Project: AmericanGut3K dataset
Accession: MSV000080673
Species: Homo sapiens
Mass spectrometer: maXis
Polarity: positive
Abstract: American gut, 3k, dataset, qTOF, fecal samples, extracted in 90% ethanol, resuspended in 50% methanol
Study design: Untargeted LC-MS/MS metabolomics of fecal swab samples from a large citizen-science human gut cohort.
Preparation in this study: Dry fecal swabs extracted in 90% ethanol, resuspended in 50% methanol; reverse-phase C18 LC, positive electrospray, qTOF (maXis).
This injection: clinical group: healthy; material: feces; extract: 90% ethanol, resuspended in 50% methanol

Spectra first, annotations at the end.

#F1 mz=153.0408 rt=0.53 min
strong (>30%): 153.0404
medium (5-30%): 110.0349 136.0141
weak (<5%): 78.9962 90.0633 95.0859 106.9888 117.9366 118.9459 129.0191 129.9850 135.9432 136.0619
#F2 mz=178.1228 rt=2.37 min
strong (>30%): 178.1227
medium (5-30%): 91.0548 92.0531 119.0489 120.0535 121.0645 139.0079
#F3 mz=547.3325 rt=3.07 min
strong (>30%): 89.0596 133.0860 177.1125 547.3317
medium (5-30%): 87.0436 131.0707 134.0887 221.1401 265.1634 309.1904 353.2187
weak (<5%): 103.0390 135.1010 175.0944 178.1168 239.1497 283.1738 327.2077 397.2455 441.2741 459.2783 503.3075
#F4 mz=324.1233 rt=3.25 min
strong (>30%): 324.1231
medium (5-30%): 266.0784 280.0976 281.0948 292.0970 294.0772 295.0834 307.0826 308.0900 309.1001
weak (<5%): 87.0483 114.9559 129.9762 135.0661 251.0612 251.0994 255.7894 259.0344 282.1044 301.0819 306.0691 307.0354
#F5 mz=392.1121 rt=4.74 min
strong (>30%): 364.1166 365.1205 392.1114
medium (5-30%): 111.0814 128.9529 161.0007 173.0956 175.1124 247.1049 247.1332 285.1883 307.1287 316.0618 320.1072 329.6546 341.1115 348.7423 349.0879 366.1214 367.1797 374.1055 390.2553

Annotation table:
F1 (153.0408): C5H5N4O2+; most likely C5H4N4O2 as [M+H]+. No structure assigned.
Candidates for C5H4N4O2 [M+H]+, with the chance of each: Oxypurinol, O=c1nc2[nH][nH]cc-2c(=O)[nH]1: 0.39; something else: 0.61
Peaks: 110.0349 C4H4N3O+; 153.0404 C5H5N4O2+ (precursor)
F2 (178.1228): Ion formula C11H16NO+; adduct and structure open. Estimated probability 1.00.
Peaks: 91.0548 C7H7+; 119.0489 C8H7O+; 121.0645 C8H9O+; 178.1227 C11H16NO+ (precursor)
F3 (547.3325): Ion formula C24H51O13+; adduct and structure open. Class: Organooxygen compounds.
Peaks: 87.0436 C4H7O2+; 89.0596 C4H9O2+; 131.0707 C6H11O3+; 133.0860 C6H13O3+; 177.1125 C8H17O4+; 265.1634 C12H25O6+; 283.1738 C12H27O7+; 309.1904 C14H29O7+; 459.2783 C20H43O11+; 503.3075 C22H47O12+; 547.3317 C24H51O13+ (precursor)
F4 (324.1233): Ion formula C19H18NO4+; adduct and structure open. Estimated probability 0.99.
Peaks: 280.0976 C17H14NO3+; 292.0970 C18H14NO3+; 294.0772 C17H12NO4+; 295.0834 C17H13NO4+•; 308.0900 C18H14NO4+; 309.1001 C18H15NO4+•; 324.1231 C19H18NO4+ (precursor)
F5 (392.1121): C20H19NNaO6+; most likely C20H19NO6 as [M+Na]+. No structure assigned. This ion alone may not settle the call. Estimated probability 0.91.
Peaks: 173.0956 C12H13O+; 175.1124 C12H15O+; 364.1166 C19H19NNaO5+; 392.1114 C20H19NNaO6+ (precursor)
